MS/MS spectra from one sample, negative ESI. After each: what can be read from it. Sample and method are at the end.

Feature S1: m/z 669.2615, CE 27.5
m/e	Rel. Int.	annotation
59.014	0.88	C2H3O2-
71.014	0.65	C3H3O2-
73.030	0.21	C3H5O2-
83.014	0.10	C4H3O2-
85.030	0.21	C4H5O2-
89.025	0.38	C3H5O3-
97.030	0.09	C5H5O2-
99.009	0.07	C4H3O3-
101.024	0.47	C4H5O3-
113.025	0.22	C5H5O3-
125.025	0.25	C6H5O3-
131.035	0.13	C5H7O4-
143.035	0.08	C6H7O4-
149.046	0.07	C5H9O5-
161.046	0.14	C6H9O5-
289.166	0.08	C14H25O6-
421.209	0.38	C19H33O10-
433.209	0.07	C20H33O10-
565.250	0.43	C25H41O14- loss of C3H4O4
583.261	1.00	C25H43O15- loss of C3H2O3
584.264	0.07
625.271	0.24	C27H45O16- loss of CO2
Annotation: Ion formula C28H45O18-; adduct and structure open. Confidence 0.98.

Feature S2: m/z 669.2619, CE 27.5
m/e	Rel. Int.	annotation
59.014	1.00	C2H3O2-
69.070	0.19	C5H9-
71.014	0.88	C3H3O2-
73.030	0.41	C3H5O2-
83.014	0.20	C4H3O2-
85.030	0.44	C4H5O2-
87.009	0.12	C3H3O3-
89.025	0.40	C3H5O3-
96.960	0.12
97.030	0.11	C5H5O2-
99.009	0.20	C4H3O3-
101.025	0.55	C4H5O3-
113.025	0.45	C5H5O3-
125.025	0.21	C6H5O3-
143.035	0.23	C6H7O4-
161.046	0.22	C6H9O5-
289.165	0.15	C14H25O6-
421.209	0.70	C19H33O10-
463.220	0.27	C21H35O11-
565.250	0.57	C25H41O14- loss of C3H4O4
583.261	0.69	C25H43O15- loss of C3H2O3
625.271	0.24	C27H45O16- loss of CO2
Annotation: Ion formula C28H45O18-; adduct and structure open. Confidence 0.98.

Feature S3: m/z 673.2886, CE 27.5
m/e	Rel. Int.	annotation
59.014	0.13	C2H3O2-
119.050	0.14	C8H7O-
122.061	0.43	C7H8NO-
134.061	0.13	C8H8NO-
152.072	0.64	C8H10NO2-
209.119	1.00	C12H17O3-
223.061	0.15	C11H11O5-
227.130	0.17
239.119	0.12	C15H15N2O-
253.096	0.13	C12H15NO5-•
257.046	0.12	C14H9O5-
285.125	0.22	C16H17N2O3-
293.094	0.16	C17H13N2O3-
295.109	0.17	C17H15N2O3-
400.168	0.12	C24H22N3O3-
504.176	0.15	C27H26N3O7- loss of C9H15NO2
518.192	0.20	C28H28N3O7- loss of C8H13NO2
550.220	0.26	C29H32N3O8- loss of C7H9NO
565.246	0.43
609.236	0.42	C34H33N4O7- loss of C2H8O2
641.263	0.49	C35H37N4O8- loss of CH4O
673.291	0.59	precursor
Annotation: Ion C36H41N4O9-, likely [M-H]- of C36H42N4O9; structure open. Confidence 0.96.

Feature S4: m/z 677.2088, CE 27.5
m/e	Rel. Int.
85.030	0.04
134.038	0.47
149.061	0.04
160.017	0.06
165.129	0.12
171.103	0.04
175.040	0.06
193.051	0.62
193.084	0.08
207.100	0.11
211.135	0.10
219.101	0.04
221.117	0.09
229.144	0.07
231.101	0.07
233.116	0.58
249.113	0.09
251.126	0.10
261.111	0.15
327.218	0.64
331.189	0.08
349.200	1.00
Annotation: No annotation.

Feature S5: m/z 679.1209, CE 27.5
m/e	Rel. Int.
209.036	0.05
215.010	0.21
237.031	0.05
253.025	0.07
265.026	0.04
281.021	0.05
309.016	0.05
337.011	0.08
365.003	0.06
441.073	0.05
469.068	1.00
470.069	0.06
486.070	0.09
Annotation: Unknown.

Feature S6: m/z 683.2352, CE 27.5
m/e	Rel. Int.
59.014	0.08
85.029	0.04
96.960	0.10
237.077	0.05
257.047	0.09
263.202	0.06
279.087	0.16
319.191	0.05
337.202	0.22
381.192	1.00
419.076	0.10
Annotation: No confident match or formula.

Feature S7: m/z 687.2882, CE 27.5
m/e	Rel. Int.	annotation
59.014	0.08	C2H3O2-
71.014	0.05	C3H3O2-
96.960	0.04
111.009	0.05	C5H3O3-
257.046	0.04	C14H9O5-
271.171	0.32	C18H23O2-
283.170	0.15	C19H23O2-
299.166	0.09	C19H23O3-
301.181	0.17	C19H25O3-
315.160	0.05	C19H23O4-
345.171	1.00	C20H25O5-
346.175	0.05
363.182	0.14	C20H27O6-
387.181	0.09	C22H27O6-
507.223	0.23	C26H35O10- loss of C6H12O6
525.235	0.45	C26H37O11- loss of C6H10O5
526.239	0.04
687.288	0.87	precursor
Annotation: Ion C32H47O16-, likely [M-H]- of C32H48O16; structure open. Confidence 0.99.

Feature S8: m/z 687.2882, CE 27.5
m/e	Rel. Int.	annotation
59.014	0.08	C2H3O2-
71.014	0.05	C3H3O2-
96.960	0.04
111.009	0.05	C5H3O3-
257.046	0.04	C14H9O5-
271.171	0.32	C18H23O2-
283.170	0.15	C19H23O2-
299.166	0.09	C19H23O3-
301.181	0.17	C19H25O3-
315.160	0.05	C19H23O4-
345.171	1.00	C20H25O5-
346.175	0.05
363.182	0.14	C20H27O6-
387.181	0.09	C22H27O6-
507.223	0.23	C26H35O10- loss of C6H12O6
525.235	0.45	C26H37O11- loss of C6H10O5
526.239	0.04
687.288	0.87	precursor
Annotation: Ion C32H47O16-, likely [M-H]- of C32H48O16; structure open. Confidence 0.99.

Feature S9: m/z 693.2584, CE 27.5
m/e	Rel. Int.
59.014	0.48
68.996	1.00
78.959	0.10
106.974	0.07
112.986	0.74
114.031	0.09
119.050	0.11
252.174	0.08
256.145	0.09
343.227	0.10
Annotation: No annotation.

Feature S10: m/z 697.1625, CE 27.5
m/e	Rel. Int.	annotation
59.014	0.06	C2H3O2-
110.001	0.19
111.009	0.07	C5H3O3-
119.050	0.33	C8H7O-
136.988	0.09
139.004	0.20
153.019	0.23	C7H5O4-
164.983	0.16
165.991	0.15
166.999	0.34
181.015	0.15	C8H5O5-
253.014	0.07
269.045	0.08	C15H9O5-
281.009	0.14
285.041	0.18	C15H9O6-
286.048	0.27	C15H10O6-•
287.056	0.88	C15H11O6-
371.062	0.08	C15H15O11-
449.110	0.22	C21H21O11-
491.120	1.00	C23H23O12-
492.125	0.10
653.173	0.35	C29H33O17- loss of CO2
Annotation: Ion C30H33O19-, likely [M-H]- of C30H34O19; structure open. Confidence 0.98.

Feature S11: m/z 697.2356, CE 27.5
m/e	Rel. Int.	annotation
57.035	0.05	C3H5O-
59.014	0.17	C2H3O2-
71.014	0.37	C3H3O2-
72.993	0.16	C2HO3-
73.030	0.03	C3H5O2-
75.009	0.32	C2H3O3-
85.030	0.34	C4H5O2-
87.009	0.12	C3H3O3-
89.025	0.07	C3H5O3-
99.009	0.08	C4H3O3-
103.004	0.05	C3H3O4-
113.025	0.28	C5H5O3-
129.019	0.03	C5H5O4-
160.053	0.05	C10H8O2-•
175.076	0.03	C11H11O2-
193.036	0.07	C6H9O7-
311.129	0.04	C19H19O4-
329.139	0.07	C19H21O5-
341.139	0.04	C20H21O5-
517.172	0.03	C26H29O11- loss of C6H12O6
535.183	0.17	C26H31O12- loss of C6H10O5
697.235	1.00	precursor
Annotation: Ion C32H41O17-, likely [M-H]- of C32H42O17; structure open. Confidence 0.98.

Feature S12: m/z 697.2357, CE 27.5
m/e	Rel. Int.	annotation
59.014	0.06	C2H3O2-
71.014	0.10	C3H3O2-
72.993	0.08	C2HO3-
75.009	0.40	C2H3O3-
85.030	0.13	C4H5O2-
99.009	0.07	C4H3O3-
113.025	0.08	C5H5O3-
269.082	0.03	C16H13O4-
281.083	0.06	C17H13O4-
315.123	0.05	C18H19O5-
327.123	0.04	C19H19O5-
329.139	0.05	C19H21O5-
341.139	0.03	C20H21O5-
428.148	0.07	C23H24O8-•
440.149	0.03
443.172	0.07	C24H27O8-
487.159	0.05
499.167	0.03	C19H31O15- loss of C13H10O2
505.172	0.09	C25H29O11- loss of C7H12O6
517.172	0.07	C26H29O11- loss of C6H12O6
535.182	0.23	C26H31O12- loss of C6H10O5
697.235	1.00	precursor
Annotation: Ion C32H41O17-, likely [M-H]- of C32H42O17; structure open. Confidence 0.98.
Candidates for C32H42O17 [M-H]-, with the chance of each: 11% COc1cc(C2Oc3c(OC)cc(CCCOC4OC(C(=O)O)C(O)C(O)C4O)cc3C2CO)ccc1OC1OC(CO)C(O)C(O)C1O (in silico); 89% something else

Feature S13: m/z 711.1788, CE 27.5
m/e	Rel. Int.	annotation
109.030	0.46	C6H5O2-
121.030	0.11	C7H5O2-
125.025	0.31	C6H5O3-
137.025	0.28	C7H5O3-
149.025	0.38	C8H5O3-
165.020	0.42	C8H5O4-
166.027	0.20	C8H6O4-•
167.035	0.65	C8H7O4-
175.040	0.14	C10H7O3-
190.999	0.10
193.014	0.38	C9H5O5-
199.040	0.14	C12H7O3-
217.051	0.16	C12H9O4-
241.051	0.26	C14H9O4-
267.030	0.24
285.041	0.80	C15H9O6-
303.051	0.58	C15H11O7-
371.098	0.28	C16H19O10-
397.078	0.18	C17H17O11-
489.105	0.15	C23H21O12-
507.115	1.00	C23H23O13-
711.180	0.18	precursor
Annotation: Ion C31H35O19-, likely [M-H]- of C31H36O19; structure open. Confidence 0.99.

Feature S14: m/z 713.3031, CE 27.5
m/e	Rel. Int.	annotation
59.014	0.24	C2H3O2-
71.014	0.09	C3H3O2-
89.025	0.09	C3H5O3-
101.025	0.05	C4H5O3-
119.035	0.05	C4H7O4-
285.150	0.22	C18H21O3-
311.166	0.06	C20H23O3-
313.144	0.08	C19H21O4-
329.176	0.45	C20H25O4-
373.167	0.08	C21H25O6-
388.189	0.12	C22H28O6-•
389.197	1.00	C22H29O6-
390.201	0.08
713.303	0.67	precursor
Annotation: Ion C34H49O16-, likely [M-H]- of C34H50O16; structure open. Confidence 0.98.

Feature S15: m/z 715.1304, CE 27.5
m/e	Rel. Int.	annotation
59.014	0.06	C2H3O2-
85.030	0.08	C4H5O2-
113.025	0.16	C5H5O3-
175.025	0.07	C6H7O6-
269.046	1.00	C15H9O5-
270.049	0.05
445.076	0.08
Annotation: Ion C36H27O16-, likely [M-H]- of C36H28O16; structure open. Likely class: Flavonoids. Confidence 0.92.

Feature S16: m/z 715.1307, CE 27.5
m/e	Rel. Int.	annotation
85.030	0.05	C4H5O2-
111.009	0.10	C5H3O3-
113.025	0.11	C5H5O3-
119.050	0.07	C8H7O-
139.004	0.13
175.025	0.06	C6H7O6-
253.051	0.27	C15H9O4-
269.046	0.10	C15H9O5-
285.041	1.00	C15H9O6-
286.044	0.05
429.083	0.06	C21H17O10-
Annotation: Ion C36H27O16-, likely [M-H]- of C36H28O16; structure open. Confidence 0.95.

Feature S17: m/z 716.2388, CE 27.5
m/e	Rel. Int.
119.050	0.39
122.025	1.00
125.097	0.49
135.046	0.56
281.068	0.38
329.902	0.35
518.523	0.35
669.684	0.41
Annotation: No annotation.

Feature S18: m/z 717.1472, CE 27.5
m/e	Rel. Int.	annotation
59.014	0.04	C2H3O2-
109.030	0.27	C6H5O2-
135.046	0.07	C8H7O2-
185.025	0.20
186.033	0.04
249.056	0.08	C16H9O3-
251.035	0.05
265.051	0.07	C16H9O4-
277.051	0.11	C17H9O4-
279.030	0.15
280.037	0.05
293.046	0.12	C17H9O5-
295.061	0.22	C17H11O5-
321.041	1.00
322.044	0.07
339.051	0.24	C18H11O7-
519.094	0.40	C27H19O11- loss of C9H10O5
520.098	0.04
Annotation: Ion C36H29O16-, likely [M-H]- of C36H30O16; structure open. Confidence 1.00.

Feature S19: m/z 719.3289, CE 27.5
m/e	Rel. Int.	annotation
59.014	0.11	C2H3O2-
71.014	0.12	C3H3O2-
85.030	0.07	C4H5O2-
113.025	0.06	C5H5O3-
121.030	0.14	C7H5O2-
147.045	0.06	C9H7O2-
149.025	0.73	C8H5O3-
164.048	0.64	C9H8O3-•
175.004	0.36
176.011	0.09
179.071	0.07	C10H11O3-
190.027	0.93	C10H6O4-•
191.034	0.10
205.051	1.00	C11H9O4-
223.061	0.73	C11H11O5-
265.071	0.10	C13H13O6-
351.218	0.12	C20H31O5-
367.103	0.09	C17H19O9-
513.272	0.11	C26H41O10-
675.339	0.85	C36H51O12- loss of CO2
676.341	0.10
719.329	0.54	precursor
Annotation: Ion C37H51O14-, likely [M-H]- of C37H52O14; structure open. Likely class: Prenol lipids. Confidence 1.00.

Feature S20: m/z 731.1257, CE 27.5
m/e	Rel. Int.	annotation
59.014	0.08	C2H3O2-
78.959	0.07
96.960	0.05
107.014	0.05
117.034	0.07	C8H5O-
151.004	0.15
162.032	0.30	C9H6O3-•
177.056	0.31	C10H9O3-
209.095	0.05
227.035	0.10	C13H7O4-
233.028	0.06
249.056	0.05	C16H9O3-
255.030	0.33
279.069	0.26
283.025	0.11
284.031	0.05
335.056	0.05	C19H11O6-
363.049	0.06
407.041	0.41	C21H11O9-
417.062	0.12	C23H13O8-
569.074	0.25	C30H17O12- loss of C6H10O5
731.126	1.00	precursor
Annotation: Ion C36H27O17-, likely [M-H]- of C36H28O17; structure open. Confidence 0.95.

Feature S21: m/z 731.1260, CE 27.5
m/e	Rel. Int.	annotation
65.003	0.05	C4HO-
107.014	0.05
117.035	0.05	C8H5O-
151.004	0.18
162.033	0.04
177.056	0.04	C10H9O3-
199.041	0.07	C12H7O3-
227.035	0.14	C13H7O4-
253.015	0.04
253.047	0.04
255.030	0.43
281.009	0.05
297.041	0.06	C16H9O6-
335.056	0.07	C19H11O6-
351.051	0.04	C19H11O7-
363.052	0.08	C20H11O7-
389.031	0.04
406.033	0.05
407.041	0.43	C21H11O9-
417.062	0.08	C23H13O8-
569.072	0.22	C30H17O12- loss of C6H10O5
731.126	1.00	precursor
Annotation: Ion C36H27O17-, likely [M-H]- of C36H28O17; structure open. Confidence 0.98.

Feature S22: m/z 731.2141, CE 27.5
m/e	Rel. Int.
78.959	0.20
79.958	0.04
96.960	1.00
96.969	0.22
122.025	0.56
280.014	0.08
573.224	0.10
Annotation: Not annotated.

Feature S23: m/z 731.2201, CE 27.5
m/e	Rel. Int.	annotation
59.014	0.06	C2H3O2-
71.014	0.11	C3H3O2-
85.030	0.17	C4H5O2-
95.014	0.05	C5H3O2-
113.025	0.16	C5H5O3-
147.046	0.04	C9H7O2-
159.045	0.03	C10H7O2-
173.061	0.03	C11H9O2-
175.040	0.05	C10H7O3-
227.035	0.03	C13H7O4-
241.051	0.04	C14H9O4-
269.046	0.35	C15H9O5-
270.049	0.03
296.032	0.03
335.056	0.03	C19H11O6-
359.094	0.04	C22H15O5-
376.059	0.06	C21H12O7-•
377.103	0.07	C22H17O6-
387.087	0.09	C23H15O6-
405.098	0.19	C23H17O7-
445.078	0.03	C21H17O11-
731.220	1.00	precursor
Annotation: Ion C35H39O17-, likely [M-H]- of C35H40O17; structure open. Confidence 0.78.

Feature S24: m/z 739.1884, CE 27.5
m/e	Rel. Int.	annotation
69.062	0.05
134.038	0.09
135.045	1.00	C8H7O2-
173.025	0.07
179.035	0.78	C9H7O4-
189.019	0.11
247.077	0.04	C17H11O2-
281.081	0.08
291.066	0.18	C18H11O4-
301.053	0.05
319.061	0.30	C19H11O5-
337.072	0.18	C19H13O6-
367.082	0.09	C20H15O7-
439.104	0.37	C23H19O9-
440.106	0.04
457.114	0.05	C23H21O10-
577.156	0.64	C27H29O14- loss of C9H6O3
578.161	0.07
Annotation: Ion C36H35O17-, likely [M-H]- of C36H36O17; structure open. Confidence 1.00.

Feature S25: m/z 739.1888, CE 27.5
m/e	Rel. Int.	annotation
59.014	0.12	C2H3O2-
65.003	0.04	C4HO-
71.014	0.15	C3H3O2-
83.014	0.05	C4H3O2-
85.030	0.19	C4H5O2-
95.014	0.07	C5H3O2-
96.960	0.16
99.009	0.09	C4H3O3-
107.014	0.06
113.025	0.52	C5H5O3-
151.004	0.05
175.025	0.24	C6H7O6-
213.055	0.11
255.067	1.00	C15H11O4-
256.068	0.05
269.046	0.04	C15H9O5-
431.097	0.16
Annotation: Ion C36H35O17-, likely [M-H]- of C36H36O17; structure open. Confidence 0.91.

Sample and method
Organism listed for the study: Scutellaria barbata
Instrument: Q Exactive
Dataset: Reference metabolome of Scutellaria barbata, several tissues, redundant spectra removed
